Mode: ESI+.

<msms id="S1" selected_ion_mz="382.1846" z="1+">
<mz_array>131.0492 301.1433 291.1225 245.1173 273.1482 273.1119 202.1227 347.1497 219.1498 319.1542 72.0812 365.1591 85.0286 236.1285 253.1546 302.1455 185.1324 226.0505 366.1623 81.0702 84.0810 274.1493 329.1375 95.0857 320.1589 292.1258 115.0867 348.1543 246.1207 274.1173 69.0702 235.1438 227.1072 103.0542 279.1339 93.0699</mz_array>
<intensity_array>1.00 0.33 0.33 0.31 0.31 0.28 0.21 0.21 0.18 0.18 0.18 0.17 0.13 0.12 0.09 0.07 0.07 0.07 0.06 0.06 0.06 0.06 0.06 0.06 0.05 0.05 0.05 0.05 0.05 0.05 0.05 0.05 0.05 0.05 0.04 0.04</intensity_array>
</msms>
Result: Ion formula C19H28NO7+; adduct and structure open. Estimated probability 1.00. It comes off at 197 s.
Assigned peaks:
  365.1591 C19H25O7+ (loss of NH3)
  347.1497 C19H23O6+ (loss of H2O + NH3)
  329.1375 C19H21O5+ (loss of 2 H2O + NH3)
  319.1542 C18H23O5+ (loss of CH5NO2)
  301.1433 C18H21O4+ (loss of CH7NO3)
  291.1225 C16H19O5+ (loss of C3H9NO2)
  273.1482 C17H21O3+
  273.1119 C16H17O4+
  245.1173 C15H17O3+
  236.1285 C13H18NO3+
  202.1227 C13H16NO+
  185.1324 C14H17+
  131.0492 C9H7O+
  103.0542 C8H7+
  95.0857 C7H11+
  93.0699 C7H9+
  85.0286 C4H5O2+
  81.0702 C6H9+
  69.0702 C5H9+

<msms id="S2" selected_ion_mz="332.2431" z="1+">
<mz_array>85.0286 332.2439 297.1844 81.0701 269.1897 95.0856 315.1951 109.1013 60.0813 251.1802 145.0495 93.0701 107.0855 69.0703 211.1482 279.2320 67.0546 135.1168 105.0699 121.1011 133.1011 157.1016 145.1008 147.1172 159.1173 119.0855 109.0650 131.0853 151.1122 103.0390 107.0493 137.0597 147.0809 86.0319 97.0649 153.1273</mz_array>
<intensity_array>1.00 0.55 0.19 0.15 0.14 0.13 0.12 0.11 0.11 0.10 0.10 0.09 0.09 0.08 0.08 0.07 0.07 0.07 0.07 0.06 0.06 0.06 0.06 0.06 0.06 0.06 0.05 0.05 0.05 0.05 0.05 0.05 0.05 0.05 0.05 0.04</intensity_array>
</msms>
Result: Lipid: CAR 10:0;O (C17H33NO5, [M+H]+). It comes off at 199 s.
Assigned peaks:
  332.2439 C17H34NO5+ (precursor)
  159.1173 C12H15+
  157.1016 C12H13+
  153.1273 C10H17O+
  151.1122 C10H15O+
  147.1172 C11H15+
  147.0809 C10H11O+
  145.1008 C11H13+
  145.0495 C6H9O4+
  137.0597 C8H9O2+
  135.1168 C10H15+
  131.0853 C10H11+
  119.0855 C9H11+
  109.1013 C8H13+
  109.0650 C7H9O+
  107.0855 C8H11+
  107.0493 C7H7O+
  105.0699 C8H9+
  103.0390 C4H7O3+
  97.0649 C6H9O+
  95.0856 C7H11+
  93.0701 C7H9+
  85.0286 C4H5O2+
  81.0701 C6H9+
  69.0703 C5H9+
  67.0546 C5H7+
  60.0813 C3H10N+

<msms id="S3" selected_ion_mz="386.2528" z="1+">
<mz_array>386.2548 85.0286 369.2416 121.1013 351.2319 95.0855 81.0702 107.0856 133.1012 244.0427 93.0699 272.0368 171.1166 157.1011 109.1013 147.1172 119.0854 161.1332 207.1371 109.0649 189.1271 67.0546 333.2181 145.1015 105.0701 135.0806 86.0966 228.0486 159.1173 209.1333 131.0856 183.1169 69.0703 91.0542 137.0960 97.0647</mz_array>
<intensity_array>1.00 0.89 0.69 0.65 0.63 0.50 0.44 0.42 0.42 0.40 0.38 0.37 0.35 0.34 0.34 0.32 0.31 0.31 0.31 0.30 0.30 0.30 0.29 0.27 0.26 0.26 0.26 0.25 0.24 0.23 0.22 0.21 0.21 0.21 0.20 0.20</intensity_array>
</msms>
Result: acylcarnitine; CAR 13:2;O2; C20H35NO6; [M+H]+. The places of the oxygens and of any double bond are not determined. It comes off at 201 s.
Assigned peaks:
  386.2548 C20H36NO6+ (precursor)
  209.1333 C16H17+
  207.1371 C13H19O2+
  189.1271 C13H17O+
  183.1169 C14H15+
  171.1166 C13H15+
  161.1332 C12H17+
  159.1173 C12H15+
  157.1011 C12H13+
  147.1172 C11H15+
  145.1015 C11H13+
  137.0960 C9H13O+
  135.0806 C9H11O+
  131.0856 C10H11+
  119.0854 C9H11+
  109.1013 C8H13+
  109.0649 C7H9O+
  107.0856 C8H11+
  105.0701 C8H9+
  97.0647 C6H9O+
  95.0855 C7H11+
  93.0699 C7H9+
  91.0542 C7H7+
  86.0966 C5H12N+
  85.0286 C4H5O2+
  81.0702 C6H9+
  69.0703 C5H9+
  67.0546 C5H7+

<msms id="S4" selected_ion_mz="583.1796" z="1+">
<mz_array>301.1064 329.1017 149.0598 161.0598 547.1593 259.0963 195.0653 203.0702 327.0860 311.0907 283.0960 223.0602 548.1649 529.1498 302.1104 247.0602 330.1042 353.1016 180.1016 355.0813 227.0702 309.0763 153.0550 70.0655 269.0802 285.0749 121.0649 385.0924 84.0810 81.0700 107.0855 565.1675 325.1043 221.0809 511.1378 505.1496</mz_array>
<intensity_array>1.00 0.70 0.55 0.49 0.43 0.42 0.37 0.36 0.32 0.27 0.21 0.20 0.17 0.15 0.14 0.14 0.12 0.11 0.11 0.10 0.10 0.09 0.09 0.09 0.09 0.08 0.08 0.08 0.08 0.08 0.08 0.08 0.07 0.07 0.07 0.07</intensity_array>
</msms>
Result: Ion C30H31O12+, likely [M+H]+ of C30H30O12; structure open. Estimated probability 0.91. It comes off at 203 s.
Assigned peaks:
  565.1675 C30H29O11+ (loss of H2O)
  547.1593 C30H27O10+ (loss of 2 H2O)
  529.1498 C30H25O9+ (loss of 3 H2O)
  511.1378 C30H23O8+ (loss of H8O4)
  505.1496 C28H25O9+ (loss of C2H6O3)
  385.0924 C20H17O8+
  355.0813 C19H15O7+
  353.1016 C20H17O6+
  329.1017 C18H17O6+
  327.0860 C18H15O6+
  311.0907 C18H15O5+
  309.0763 C18H13O5+
  301.1064 C17H17O5+
  285.0749 C16H13O5+
  283.0960 C17H15O4+
  269.0802 C16H13O4+
  259.0963 C15H15O4+
  247.0602 C13H11O5+
  227.0702 C14H11O3+
  223.0602 C11H11O5+
  221.0809 C12H13O4+
  203.0702 C12H11O3+
  195.0653 C10H11O4+
  161.0598 C10H9O2+
  153.0550 C8H9O3+
  149.0598 C9H9O2+
  121.0649 C8H9O+
  107.0855 C8H11+
  81.0700 C6H9+

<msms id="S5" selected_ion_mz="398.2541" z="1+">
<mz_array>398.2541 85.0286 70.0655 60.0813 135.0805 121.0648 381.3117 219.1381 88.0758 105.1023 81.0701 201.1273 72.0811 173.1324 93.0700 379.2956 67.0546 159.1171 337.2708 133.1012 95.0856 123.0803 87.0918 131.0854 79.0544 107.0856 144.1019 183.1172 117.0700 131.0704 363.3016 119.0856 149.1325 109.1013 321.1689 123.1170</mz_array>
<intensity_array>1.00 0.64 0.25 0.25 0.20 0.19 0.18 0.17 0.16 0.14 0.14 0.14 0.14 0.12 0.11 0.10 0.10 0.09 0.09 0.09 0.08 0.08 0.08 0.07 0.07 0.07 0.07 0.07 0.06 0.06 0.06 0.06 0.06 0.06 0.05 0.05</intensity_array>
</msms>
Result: CAR 14:3;O2, C21H35NO6, [M+H]+; acylcarnitine by its class-specific fragments. The places of the oxygens and of any double bond are not determined. It comes off at 203 s.
Assigned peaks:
  398.2541 C21H36NO6+ (precursor)
  321.1689 C18H25O5+ (loss of C3H11NO)
  219.1381 C14H19O2+
  201.1273 C14H17O+
  183.1172 C14H15+
  173.1324 C13H17+
  159.1171 C12H15+
  149.1325 C11H17+
  144.1019 C7H14NO2+
  135.0805 C9H11O+
  131.0854 C10H11+
  131.0704 C6H11O3+
  123.1170 C9H15+
  123.0803 C8H11O+
  121.0648 C8H9O+
  119.0856 C9H11+
  117.0700 C9H9+
  109.1013 C8H13+
  107.0856 C8H11+
  95.0856 C7H11+
  93.0700 C7H9+
  88.0758 C4H10NO+
  85.0286 C4H5O2+
  81.0701 C6H9+
  79.0544 C6H7+
  72.0811 C4H10N+
  70.0655 C4H8N+
  67.0546 C5H7+
  60.0813 C3H10N+

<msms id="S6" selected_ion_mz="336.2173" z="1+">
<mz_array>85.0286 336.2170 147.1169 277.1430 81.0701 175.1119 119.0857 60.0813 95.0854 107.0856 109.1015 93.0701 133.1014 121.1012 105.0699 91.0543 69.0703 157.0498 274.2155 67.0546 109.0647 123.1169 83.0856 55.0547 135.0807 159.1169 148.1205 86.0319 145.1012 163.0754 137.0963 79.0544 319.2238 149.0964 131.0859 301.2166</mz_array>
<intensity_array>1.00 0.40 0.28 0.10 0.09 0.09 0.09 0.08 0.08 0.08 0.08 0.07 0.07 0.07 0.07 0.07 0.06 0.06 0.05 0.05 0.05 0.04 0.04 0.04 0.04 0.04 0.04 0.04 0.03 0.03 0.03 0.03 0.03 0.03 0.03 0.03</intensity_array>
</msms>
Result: Ion formula C19H30NO4+; adduct and structure open. Likely class: Fatty Acyls. Estimated probability 1.00. It comes off at 203 s.
Assigned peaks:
  336.2170 C19H30NO4+ (precursor)
  277.1430 C16H21O4+ (loss of C3H9N)
  274.2155 C18H28NO+ (loss of CH2O3)
  175.1119 C12H15O+
  157.0498 C7H9O4+
  147.1169 C11H15+
  135.0807 C9H11O+
  123.1169 C9H15+
  119.0857 C9H11+
  109.1015 C8H13+
  109.0647 C7H9O+
  107.0856 C8H11+
  105.0699 C8H9+
  95.0854 C7H11+
  93.0701 C7H9+
  91.0543 C7H7+
  85.0286 C4H5O2+
  83.0856 C6H11+
  81.0701 C6H9+
  69.0703 C5H9+
  67.0546 C5H7+
  60.0813 C3H10N+
  55.0547 C4H7+

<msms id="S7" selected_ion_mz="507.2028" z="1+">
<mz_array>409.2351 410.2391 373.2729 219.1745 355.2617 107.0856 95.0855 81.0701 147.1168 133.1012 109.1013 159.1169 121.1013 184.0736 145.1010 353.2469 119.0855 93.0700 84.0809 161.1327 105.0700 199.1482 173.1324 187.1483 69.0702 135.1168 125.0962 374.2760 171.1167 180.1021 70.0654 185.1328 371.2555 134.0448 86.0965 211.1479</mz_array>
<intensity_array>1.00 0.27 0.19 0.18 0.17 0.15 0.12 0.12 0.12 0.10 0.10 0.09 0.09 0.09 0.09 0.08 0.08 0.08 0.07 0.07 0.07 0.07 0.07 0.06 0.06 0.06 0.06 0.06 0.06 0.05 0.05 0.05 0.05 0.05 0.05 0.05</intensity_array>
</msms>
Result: Ion C24H36NaO8S+, likely [M+Na]+ of C24H36O8S; structure open. Likely class: Steroids and steroid derivatives. Another ion of the same compound would help confirm this. Estimated probability 0.90. It comes off at 207 s.
Assigned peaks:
  409.2351 C24H34NaO4+ (loss of H2O4S)
  371.2555 C22H36NaO3+
  355.2617 C22H36NaO2+
  353.2469 C22H34NaO2+
  219.1745 C15H23O+
  199.1482 C15H19+
  187.1483 C14H19+
  185.1328 C14H17+
  173.1324 C13H17+
  171.1167 C13H15+
  161.1327 C12H17+
  159.1169 C12H15+
  147.1168 C11H15+
  145.1010 C11H13+
  135.1168 C10H15+
  125.0962 C8H13O+
  119.0855 C9H11+
  109.1013 C8H13+
  107.0856 C8H11+
  105.0700 C8H9+
  95.0855 C7H11+
  93.0700 C7H9+
  81.0701 C6H9+
  69.0702 C5H9+

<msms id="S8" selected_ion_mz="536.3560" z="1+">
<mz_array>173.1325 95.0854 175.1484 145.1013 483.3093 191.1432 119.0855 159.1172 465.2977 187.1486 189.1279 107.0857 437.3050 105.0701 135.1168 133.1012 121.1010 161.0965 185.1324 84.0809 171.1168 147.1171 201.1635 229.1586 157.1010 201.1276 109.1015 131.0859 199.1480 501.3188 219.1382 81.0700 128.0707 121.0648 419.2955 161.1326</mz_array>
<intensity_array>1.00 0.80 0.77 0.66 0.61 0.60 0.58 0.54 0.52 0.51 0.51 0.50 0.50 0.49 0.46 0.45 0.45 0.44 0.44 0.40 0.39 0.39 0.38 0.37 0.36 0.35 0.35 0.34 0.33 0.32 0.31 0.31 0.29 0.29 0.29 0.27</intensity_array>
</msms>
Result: Ion formula C30H50NO7+; adduct and structure open. Estimated probability 0.99. It comes off at 208 s.
Assigned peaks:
  501.3188 C30H45O6+ (loss of H2O + NH3)
  483.3093 C30H43O5+ (loss of 2 H2O + NH3)
  465.2977 C30H41O4+ (loss of H9NO3)
  437.3050 C29H41O3+ (loss of CH9NO4)
  419.2955 C29H39O2+
  229.1586 C16H21O+
  219.1382 C14H19O2+
  201.1635 C15H21+
  201.1276 C14H17O+
  199.1480 C15H19+
  191.1432 C13H19O+
  189.1279 C13H17O+
  187.1486 C14H19+
  185.1324 C14H17+
  175.1484 C13H19+
  173.1325 C13H17+
  171.1168 C13H15+
  161.1326 C12H17+
  161.0965 C11H13O+
  159.1172 C12H15+
  157.1010 C12H13+
  147.1171 C11H15+
  145.1013 C11H13+
  135.1168 C10H15+
  131.0859 C10H11+
  121.0648 C8H9O+
  119.0855 C9H11+
  109.1015 C8H13+
  107.0857 C8H11+
  105.0701 C8H9+
  95.0854 C7H11+
  81.0700 C6H9+

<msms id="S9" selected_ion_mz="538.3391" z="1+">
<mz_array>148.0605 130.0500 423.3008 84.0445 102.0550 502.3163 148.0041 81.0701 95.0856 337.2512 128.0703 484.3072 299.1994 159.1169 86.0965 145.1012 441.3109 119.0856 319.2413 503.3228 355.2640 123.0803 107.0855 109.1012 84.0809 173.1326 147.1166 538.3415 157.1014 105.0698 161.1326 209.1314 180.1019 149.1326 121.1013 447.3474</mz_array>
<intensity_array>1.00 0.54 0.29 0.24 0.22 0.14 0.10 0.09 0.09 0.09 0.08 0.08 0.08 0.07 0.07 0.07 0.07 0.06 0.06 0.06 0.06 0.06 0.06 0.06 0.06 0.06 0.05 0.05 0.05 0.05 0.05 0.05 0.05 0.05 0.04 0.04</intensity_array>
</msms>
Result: Ion C29H48NO8+, likely [M+H]+ of C29H47NO8; structure open. Likely class: Steroids and steroid derivatives. Estimated probability 0.93. It comes off at 210 s.
Assigned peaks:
  538.3415 C29H48NO8+ (precursor)
  502.3163 C29H44NO6+ (loss of 2 H2O)
  484.3072 C29H42NO5+ (loss of 3 H2O)
  447.3474 C28H47O4+ (loss of CHNO4)
  423.3008 C24H41NO5+•
  355.2640 C24H35O2+
  299.1994 C20H27O2+
  209.1314 C16H17+
  180.1019 C10H14NO2+
  173.1326 C13H17+
  161.1326 C12H17+
  159.1169 C12H15+
  157.1014 C12H13+
  149.1326 C11H17+
  148.0605 C5H10NO4+
  147.1166 C11H15+
  145.1012 C11H13+
  130.0500 C5H8NO3+
  128.0703 C6H10NO2+
  123.0803 C8H11O+
  119.0856 C9H11+
  109.1012 C8H13+
  107.0855 C8H11+
  105.0698 C8H9+
  102.0550 C4H8NO2+
  95.0856 C7H11+
  86.0965 C5H12N+
  84.0809 C5H10N+
  84.0445 C4H6NO+
  81.0701 C6H9+

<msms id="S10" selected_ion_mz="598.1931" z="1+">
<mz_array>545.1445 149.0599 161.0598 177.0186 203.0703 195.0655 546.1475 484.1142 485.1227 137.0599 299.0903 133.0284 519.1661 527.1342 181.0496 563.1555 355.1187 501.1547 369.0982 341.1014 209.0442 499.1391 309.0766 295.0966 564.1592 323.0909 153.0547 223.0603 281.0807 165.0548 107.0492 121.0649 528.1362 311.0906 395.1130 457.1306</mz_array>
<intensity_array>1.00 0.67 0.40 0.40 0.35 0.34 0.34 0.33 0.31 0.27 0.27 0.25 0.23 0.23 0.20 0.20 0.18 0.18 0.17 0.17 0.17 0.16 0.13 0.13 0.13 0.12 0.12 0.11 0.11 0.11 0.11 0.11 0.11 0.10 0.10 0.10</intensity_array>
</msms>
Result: Ion C30H32NO12+, likely [M+NH4]+ of C30H28O12; structure open. Estimated probability 0.98. It comes off at 216 s.
Assigned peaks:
  564.1592 C30H28O11+•
  563.1555 C30H27O11+ (loss of H2O + NH3)
  545.1445 C30H25O10+ (loss of 2 H2O + NH3)
  527.1342 C30H23O9+ (loss of H9NO3)
  519.1661 C29H27O9+ (loss of CH5NO3)
  501.1547 C29H25O8+ (loss of CH7NO4)
  499.1391 C29H23O8+ (loss of CH9NO4)
  485.1227 C28H21O8+
  484.1142 C28H20O8+•
  395.1130 C22H19O7+
  369.0982 C20H17O7+
  355.1187 C20H19O6+
  341.1014 C19H17O6+
  323.0909 C19H15O5+
  311.0906 C18H15O5+
  309.0766 C18H13O5+
  299.0903 C17H15O5+
  295.0966 C18H15O4+
  281.0807 C17H13O4+
  223.0603 C11H11O5+
  209.0442 C10H9O5+
  203.0703 C12H11O3+
  195.0655 C10H11O4+
  181.0496 C9H9O4+
  177.0186 C9H5O4+
  165.0548 C9H9O3+
  161.0598 C10H9O2+
  153.0547 C8H9O3+
  149.0599 C9H9O2+
  137.0599 C8H9O2+
  133.0284 C8H5O2+
  121.0649 C8H9O+
  107.0492 C7H7O+

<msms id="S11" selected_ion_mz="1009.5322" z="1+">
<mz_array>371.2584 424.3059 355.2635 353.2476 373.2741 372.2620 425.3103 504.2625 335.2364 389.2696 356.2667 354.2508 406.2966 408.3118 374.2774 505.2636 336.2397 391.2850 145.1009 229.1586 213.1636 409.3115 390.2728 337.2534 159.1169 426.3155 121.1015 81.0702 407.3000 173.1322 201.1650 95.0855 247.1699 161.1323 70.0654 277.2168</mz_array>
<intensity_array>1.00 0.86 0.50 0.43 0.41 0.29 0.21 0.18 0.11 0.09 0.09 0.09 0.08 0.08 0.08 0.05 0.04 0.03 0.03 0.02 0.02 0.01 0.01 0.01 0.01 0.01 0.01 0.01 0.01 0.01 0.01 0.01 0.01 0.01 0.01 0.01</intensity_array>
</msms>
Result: No confident match or formula. It comes off at 217 s.

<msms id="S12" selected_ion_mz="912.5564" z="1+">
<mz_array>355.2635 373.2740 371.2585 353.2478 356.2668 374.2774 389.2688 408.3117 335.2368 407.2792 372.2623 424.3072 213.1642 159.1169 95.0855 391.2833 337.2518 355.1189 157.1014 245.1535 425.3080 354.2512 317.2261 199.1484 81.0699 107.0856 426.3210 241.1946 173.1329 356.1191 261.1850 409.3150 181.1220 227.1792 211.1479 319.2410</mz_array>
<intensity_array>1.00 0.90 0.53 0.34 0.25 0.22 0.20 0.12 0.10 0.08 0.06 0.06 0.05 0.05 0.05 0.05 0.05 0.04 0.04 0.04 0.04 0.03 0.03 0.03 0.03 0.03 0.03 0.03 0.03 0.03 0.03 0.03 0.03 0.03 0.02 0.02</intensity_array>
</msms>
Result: No confident match or formula. It comes off at 217 s.

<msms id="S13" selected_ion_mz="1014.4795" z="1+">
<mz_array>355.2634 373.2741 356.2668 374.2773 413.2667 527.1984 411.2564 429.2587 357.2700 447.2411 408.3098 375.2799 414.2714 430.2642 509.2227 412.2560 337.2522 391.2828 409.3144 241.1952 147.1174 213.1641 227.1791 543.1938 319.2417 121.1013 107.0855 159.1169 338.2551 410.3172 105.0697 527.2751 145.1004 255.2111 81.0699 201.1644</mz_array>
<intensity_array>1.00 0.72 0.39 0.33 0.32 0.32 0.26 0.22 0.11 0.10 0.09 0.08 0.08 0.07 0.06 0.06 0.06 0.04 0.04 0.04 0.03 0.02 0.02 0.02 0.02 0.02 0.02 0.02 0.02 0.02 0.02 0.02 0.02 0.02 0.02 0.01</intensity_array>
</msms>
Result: No annotation. It comes off at 218 s.

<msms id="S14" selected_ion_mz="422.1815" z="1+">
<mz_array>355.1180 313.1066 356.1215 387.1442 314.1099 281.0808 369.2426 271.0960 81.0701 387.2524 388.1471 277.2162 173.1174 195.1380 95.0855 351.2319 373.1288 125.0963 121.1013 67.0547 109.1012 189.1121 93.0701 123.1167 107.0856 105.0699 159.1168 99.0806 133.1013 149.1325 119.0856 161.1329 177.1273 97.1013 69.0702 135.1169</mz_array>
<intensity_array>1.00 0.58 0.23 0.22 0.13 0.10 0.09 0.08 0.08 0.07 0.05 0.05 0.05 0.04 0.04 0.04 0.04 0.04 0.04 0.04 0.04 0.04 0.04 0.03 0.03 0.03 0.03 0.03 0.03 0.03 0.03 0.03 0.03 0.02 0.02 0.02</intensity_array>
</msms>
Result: Ion C21H28NO8+, likely [M+NH4]+ of C21H24O8; structure open. Estimated probability 0.92. It comes off at 218 s.
Assigned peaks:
  387.1442 C21H23O7+ (loss of H2O + NH3)
  373.1288 C20H21O7+ (loss of CH7NO)
  355.1180 C20H19O6+ (loss of CH9NO2)
  313.1066 C18H17O5+
  271.0960 C16H15O4+
  195.1380 C12H19O2+
  173.1174 C9H17O3+
  125.0963 C8H13O+
  95.0855 C7H11+
  81.0701 C6H9+

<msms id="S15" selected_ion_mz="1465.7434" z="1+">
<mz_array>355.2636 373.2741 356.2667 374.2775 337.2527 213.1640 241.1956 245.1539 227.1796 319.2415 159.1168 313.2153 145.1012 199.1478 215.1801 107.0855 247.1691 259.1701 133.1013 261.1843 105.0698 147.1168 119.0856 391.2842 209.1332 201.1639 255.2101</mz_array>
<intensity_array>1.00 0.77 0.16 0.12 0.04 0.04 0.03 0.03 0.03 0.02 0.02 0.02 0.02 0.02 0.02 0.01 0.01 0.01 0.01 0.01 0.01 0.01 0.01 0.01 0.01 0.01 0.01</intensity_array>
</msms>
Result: Unknown. It comes off at 221 s.

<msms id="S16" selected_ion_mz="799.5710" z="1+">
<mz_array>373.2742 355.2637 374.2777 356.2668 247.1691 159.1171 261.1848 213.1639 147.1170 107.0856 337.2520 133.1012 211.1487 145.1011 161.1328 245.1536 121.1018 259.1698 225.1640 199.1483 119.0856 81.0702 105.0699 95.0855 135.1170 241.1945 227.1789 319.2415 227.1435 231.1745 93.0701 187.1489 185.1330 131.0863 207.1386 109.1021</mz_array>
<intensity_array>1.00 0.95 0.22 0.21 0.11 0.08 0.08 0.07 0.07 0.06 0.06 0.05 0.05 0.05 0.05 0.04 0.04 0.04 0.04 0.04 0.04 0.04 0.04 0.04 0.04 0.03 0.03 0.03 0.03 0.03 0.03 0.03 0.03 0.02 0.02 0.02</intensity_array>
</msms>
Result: Ion formula C48H79O9+; adduct and structure open. Another ion of the same compound would help confirm this. Estimated probability 0.95. It comes off at 226 s.
Assigned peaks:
  373.2742 C24H37O3+
  355.2637 C24H35O2+
  337.2520 C24H33O+
  261.1848 C17H25O2+
  259.1698 C17H23O2+
  247.1691 C16H23O2+
  245.1536 C16H21O2+
  225.1640 C17H21+
  213.1639 C16H21+
  211.1487 C16H19+
  199.1483 C15H19+
  161.1328 C12H17+
  159.1171 C12H15+
  147.1170 C11H15+
  145.1011 C11H13+
  107.0856 C8H11+

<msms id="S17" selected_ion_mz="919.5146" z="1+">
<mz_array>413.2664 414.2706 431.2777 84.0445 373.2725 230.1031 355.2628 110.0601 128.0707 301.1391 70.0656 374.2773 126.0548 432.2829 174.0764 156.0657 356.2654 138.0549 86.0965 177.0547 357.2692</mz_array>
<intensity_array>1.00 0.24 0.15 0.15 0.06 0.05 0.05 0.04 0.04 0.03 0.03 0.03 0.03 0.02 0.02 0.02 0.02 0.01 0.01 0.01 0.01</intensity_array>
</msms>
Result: Unknown. It comes off at 227 s.

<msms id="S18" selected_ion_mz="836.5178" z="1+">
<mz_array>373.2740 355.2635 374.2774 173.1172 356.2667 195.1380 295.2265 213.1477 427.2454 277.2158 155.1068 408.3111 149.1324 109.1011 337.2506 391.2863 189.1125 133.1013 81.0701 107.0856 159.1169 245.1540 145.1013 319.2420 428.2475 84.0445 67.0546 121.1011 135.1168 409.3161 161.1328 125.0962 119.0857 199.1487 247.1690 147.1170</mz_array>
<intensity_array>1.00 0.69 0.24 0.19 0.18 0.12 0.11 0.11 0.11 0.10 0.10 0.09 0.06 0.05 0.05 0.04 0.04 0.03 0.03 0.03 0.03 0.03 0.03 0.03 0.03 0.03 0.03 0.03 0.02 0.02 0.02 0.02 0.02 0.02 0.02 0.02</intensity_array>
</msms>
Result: No confident match or formula. It comes off at 227 s.

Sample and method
Species: Mus musculus
Acquired on: Q Exactive
Study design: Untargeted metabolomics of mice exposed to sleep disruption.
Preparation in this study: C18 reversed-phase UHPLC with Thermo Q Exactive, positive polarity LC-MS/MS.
Strain: C57BL/6N
Method: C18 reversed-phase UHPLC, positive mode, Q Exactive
Treatment: sleep disruption (group not specified)
Title: ONR MouseStudy
